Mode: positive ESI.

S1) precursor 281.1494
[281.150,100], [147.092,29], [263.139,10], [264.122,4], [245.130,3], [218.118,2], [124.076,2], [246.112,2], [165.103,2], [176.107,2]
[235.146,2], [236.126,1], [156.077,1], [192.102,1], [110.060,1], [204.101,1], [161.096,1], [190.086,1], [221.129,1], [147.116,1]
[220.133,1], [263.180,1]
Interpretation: Composition C14H21N2O4+; not identified further. Retention time: 2.8 min.

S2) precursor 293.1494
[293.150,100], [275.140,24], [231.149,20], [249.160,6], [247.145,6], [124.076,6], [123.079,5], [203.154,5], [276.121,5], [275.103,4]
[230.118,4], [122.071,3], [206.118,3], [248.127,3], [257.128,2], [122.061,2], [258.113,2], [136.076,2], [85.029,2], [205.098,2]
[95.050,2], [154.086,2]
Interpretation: Composition C15H21N2O4+; not identified further. Retention time: 2.8 min.
Structure candidates for C15H20N2O4 [M+H]+, most likely first: 0.06 Epiderstatin, CC1CC(C)C(O)=NC1=CC(=O)CC1CC(=O)N=C(O)C1; 0.05 Bripiodionen, CC(C)C1OC(=C2C(=O)C(CC(N)=O)N=C2O)C=CC1C; 0.89 other

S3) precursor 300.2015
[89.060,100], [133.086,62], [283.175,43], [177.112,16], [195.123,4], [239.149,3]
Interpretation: C12H26O7, seen as [M+NH4]+; assigned to Hexaethylene glycol, OCCOCCOCCOCCOCCOCCO. Class: Organooxygen compounds. Retention time: 2.8 min.
Structure candidates for C12H26O7 [M+NH4]+, most likely first: 0.95 Hexaethylene glycol, OCCOCCOCCOCCOCCOCCO; 0.05 other

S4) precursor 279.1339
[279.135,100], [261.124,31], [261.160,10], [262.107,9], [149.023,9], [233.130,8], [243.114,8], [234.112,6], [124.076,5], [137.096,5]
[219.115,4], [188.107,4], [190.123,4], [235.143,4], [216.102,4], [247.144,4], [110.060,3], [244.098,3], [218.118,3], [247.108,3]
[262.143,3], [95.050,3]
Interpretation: Composition C14H19N2O4+; not identified further. Retention time: 2.9 min.

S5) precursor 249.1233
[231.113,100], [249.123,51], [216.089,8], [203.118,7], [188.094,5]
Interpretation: Composition C13H17N2O3+; not identified further. Retention time: 2.9 min.

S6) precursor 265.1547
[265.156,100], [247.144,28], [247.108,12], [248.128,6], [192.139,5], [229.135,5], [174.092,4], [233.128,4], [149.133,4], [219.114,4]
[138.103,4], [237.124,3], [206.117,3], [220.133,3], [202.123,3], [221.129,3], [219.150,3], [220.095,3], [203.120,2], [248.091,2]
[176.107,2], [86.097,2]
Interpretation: Composition C14H21N2O3+; not identified further. Retention time: 2.9 min.

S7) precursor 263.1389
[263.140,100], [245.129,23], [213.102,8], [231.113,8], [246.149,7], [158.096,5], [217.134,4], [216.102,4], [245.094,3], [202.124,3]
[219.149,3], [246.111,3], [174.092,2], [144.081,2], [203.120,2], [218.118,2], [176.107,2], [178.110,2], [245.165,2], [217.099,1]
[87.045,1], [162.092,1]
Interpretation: Composition C14H19N2O3+; not identified further. Retention time: 2.9 min.

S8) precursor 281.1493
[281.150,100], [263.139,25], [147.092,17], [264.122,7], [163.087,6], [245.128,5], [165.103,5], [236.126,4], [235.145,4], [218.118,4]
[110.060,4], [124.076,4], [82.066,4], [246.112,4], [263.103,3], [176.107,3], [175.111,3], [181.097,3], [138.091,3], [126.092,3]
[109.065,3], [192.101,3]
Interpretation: Composition C14H21N2O4+; not identified further. Retention time: 2.9 min.

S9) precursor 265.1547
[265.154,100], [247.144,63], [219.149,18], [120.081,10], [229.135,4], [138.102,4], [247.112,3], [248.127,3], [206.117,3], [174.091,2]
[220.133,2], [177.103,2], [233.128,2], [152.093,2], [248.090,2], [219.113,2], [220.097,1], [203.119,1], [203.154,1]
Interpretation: Likely formula C14H20N2O3 ([M+H]+, ion C14H21N2O3+). Retention time: 3.0 min.

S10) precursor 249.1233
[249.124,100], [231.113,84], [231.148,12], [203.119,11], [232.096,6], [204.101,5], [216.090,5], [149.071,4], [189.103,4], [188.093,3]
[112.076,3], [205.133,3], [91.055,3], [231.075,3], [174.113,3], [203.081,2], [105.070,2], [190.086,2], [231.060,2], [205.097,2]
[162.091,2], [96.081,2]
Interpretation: Composition C13H17N2O3+; not identified further. Retention time: 3.0 min.
Structure candidates for C13H16N2O3 [M+H]+, most likely first: 0.07 CC1=C(N2CC2)C(=O)C(CCO)=C(N2CC2)C1=O; 0.07 Cc1c(CO)c2c(n1C)C(=O)C=C(N(C)C)C2=O; 0.86 other

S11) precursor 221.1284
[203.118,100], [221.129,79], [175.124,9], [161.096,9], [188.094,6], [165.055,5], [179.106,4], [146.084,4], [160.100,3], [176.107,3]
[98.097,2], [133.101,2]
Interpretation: Likely formula C12H16N2O2 ([M+H]+, ion C12H17N2O2+). Retention time: 3.0 min.

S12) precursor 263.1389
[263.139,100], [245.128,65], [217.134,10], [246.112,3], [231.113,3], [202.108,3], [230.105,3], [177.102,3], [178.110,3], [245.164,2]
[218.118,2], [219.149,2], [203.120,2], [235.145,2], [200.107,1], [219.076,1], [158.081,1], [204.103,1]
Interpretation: Composition C14H19N2O3+; not identified further. Retention time: 3.0 min.

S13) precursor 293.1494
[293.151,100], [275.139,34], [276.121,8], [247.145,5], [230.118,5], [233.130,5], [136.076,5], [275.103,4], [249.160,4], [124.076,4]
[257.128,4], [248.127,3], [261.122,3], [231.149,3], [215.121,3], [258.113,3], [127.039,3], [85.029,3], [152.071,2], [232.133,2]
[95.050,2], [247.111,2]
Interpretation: Composition C15H21N2O4+; not identified further. Retention time: 3.0 min.
Structure candidates for C15H20N2O4 [M+H]+, most likely first: 0.08 Bripiodionen, CC(C)C1OC(=C2C(=O)C(CC(N)=O)N=C2O)C=CC1C; 0.04 Epiderstatin, CC1CC(C)C(O)=NC1=CC(=O)CC1CC(=O)N=C(O)C1; 0.88 other

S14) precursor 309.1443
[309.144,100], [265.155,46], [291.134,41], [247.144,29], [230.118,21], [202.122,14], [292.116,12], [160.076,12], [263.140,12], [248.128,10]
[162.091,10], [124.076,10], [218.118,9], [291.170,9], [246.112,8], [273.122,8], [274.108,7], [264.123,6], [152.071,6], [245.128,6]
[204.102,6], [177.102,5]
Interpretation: Composition C15H21N2O5+; not identified further. Retention time: 3.1 min.

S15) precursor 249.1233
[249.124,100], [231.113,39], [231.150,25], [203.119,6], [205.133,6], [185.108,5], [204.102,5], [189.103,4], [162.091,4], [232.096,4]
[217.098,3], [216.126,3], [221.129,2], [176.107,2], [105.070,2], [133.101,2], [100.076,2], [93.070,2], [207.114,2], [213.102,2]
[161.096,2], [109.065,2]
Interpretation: Composition C13H17N2O3+; not identified further. Retention time: 3.1 min.

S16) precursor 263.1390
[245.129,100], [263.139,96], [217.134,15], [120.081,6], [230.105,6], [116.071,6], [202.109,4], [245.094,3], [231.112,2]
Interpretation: Composition C14H19N2O3+; not identified further. Retention time: 3.1 min.

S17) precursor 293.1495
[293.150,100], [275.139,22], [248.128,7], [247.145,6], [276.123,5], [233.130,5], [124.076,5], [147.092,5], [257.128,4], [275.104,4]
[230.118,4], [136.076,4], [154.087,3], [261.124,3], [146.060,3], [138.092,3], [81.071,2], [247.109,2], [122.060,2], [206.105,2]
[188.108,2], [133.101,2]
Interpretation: Composition C15H21N2O4+; not identified further. Retention time: 3.1 min.
Structure candidates for C15H20N2O4 [M+H]+, most likely first: 0.08 Bripiodionen, CC(C)C1OC(=C2C(=O)C(CC(N)=O)N=C2O)C=CC1C; 0.04 Epiderstatin, CC1CC(C)C(O)=NC1=CC(=O)CC1CC(=O)N=C(O)C1; 0.88 other

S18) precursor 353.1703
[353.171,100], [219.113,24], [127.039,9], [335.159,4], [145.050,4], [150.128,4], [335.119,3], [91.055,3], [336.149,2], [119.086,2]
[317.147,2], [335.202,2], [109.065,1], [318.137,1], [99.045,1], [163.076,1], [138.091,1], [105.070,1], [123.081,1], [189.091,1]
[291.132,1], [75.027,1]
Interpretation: Tentative composition C17H25N2O6+. Retention time: 3.2 min.

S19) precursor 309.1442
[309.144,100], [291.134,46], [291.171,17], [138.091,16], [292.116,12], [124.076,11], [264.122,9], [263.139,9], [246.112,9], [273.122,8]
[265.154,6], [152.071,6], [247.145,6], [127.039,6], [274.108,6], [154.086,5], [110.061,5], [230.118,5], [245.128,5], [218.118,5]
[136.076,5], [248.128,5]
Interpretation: Composition C15H21N2O5+; not identified further. Retention time: 3.2 min.

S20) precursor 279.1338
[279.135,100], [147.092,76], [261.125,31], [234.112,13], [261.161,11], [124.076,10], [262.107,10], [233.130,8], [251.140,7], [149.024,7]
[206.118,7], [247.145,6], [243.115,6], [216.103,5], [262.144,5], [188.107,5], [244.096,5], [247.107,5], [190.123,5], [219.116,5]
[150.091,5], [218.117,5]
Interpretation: Likely formula C14H18N2O4 ([M+H]+, ion C14H19N2O4+). Class: Nucleoside and nucleotide analogues. Retention time: 3.2 min.
Structure candidates for C14H18N2O4 [M+H]+, most likely first: 0.46 alpha-ribazole, Cc1cc2ncn(C3OC(CO)C(O)C3O)c2cc1C; 0.54 other

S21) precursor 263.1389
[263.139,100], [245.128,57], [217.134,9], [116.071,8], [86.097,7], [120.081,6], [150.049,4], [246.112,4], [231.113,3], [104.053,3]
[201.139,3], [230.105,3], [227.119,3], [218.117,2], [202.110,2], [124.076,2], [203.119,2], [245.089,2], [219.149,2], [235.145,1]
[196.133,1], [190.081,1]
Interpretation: Composition C14H19N2O3+; not identified further. Retention time: 3.2 min.

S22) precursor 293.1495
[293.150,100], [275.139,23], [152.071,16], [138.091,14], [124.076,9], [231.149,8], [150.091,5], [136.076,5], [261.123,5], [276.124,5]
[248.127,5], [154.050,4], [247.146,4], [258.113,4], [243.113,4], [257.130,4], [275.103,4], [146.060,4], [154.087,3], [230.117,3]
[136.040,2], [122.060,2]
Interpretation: Likely formula C15H20N2O4 ([M+H]+, ion C15H21N2O4+). Retention time: 3.2 min.
Structure candidates for C15H20N2O4 [M+H]+, most likely first: 0.11 Epiderstatin, CC1CC(C)C(O)=NC1=CC(=O)CC1CC(=O)N=C(O)C1; 0.06 Bripiodionen, CC(C)C1OC(=C2C(=O)C(CC(N)=O)N=C2O)C=CC1C; 0.83 other

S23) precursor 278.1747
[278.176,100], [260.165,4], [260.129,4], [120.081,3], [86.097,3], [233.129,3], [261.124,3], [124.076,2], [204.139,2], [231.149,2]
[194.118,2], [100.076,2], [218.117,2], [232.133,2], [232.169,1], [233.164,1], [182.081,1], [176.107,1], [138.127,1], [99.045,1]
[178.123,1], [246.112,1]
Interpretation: Composition C16H24NO3+; not identified further. Retention time: 3.2 min.

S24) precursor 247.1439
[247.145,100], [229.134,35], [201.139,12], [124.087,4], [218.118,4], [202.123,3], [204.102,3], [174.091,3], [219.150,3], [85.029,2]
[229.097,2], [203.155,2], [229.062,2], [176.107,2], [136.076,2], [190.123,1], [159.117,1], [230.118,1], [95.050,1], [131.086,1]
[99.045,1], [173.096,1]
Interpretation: Composition C14H19N2O2+; not identified further. Retention time: 3.3 min.

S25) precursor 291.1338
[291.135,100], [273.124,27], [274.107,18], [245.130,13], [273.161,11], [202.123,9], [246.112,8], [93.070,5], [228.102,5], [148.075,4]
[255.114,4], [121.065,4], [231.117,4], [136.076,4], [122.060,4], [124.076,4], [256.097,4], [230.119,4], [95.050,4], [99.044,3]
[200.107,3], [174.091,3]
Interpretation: Composition C15H19N2O4+; not identified further. Retention time: 3.3 min.

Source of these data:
Source given for the study: environmental samples
Acquired on: Q Exactive
Time: 20 h
Storage ph: 7
Material: seawater extracted on PPL resin
Dose: 100 ng
Setting: coastal seawater pier
Treatment: xenobiotic mix spike
Data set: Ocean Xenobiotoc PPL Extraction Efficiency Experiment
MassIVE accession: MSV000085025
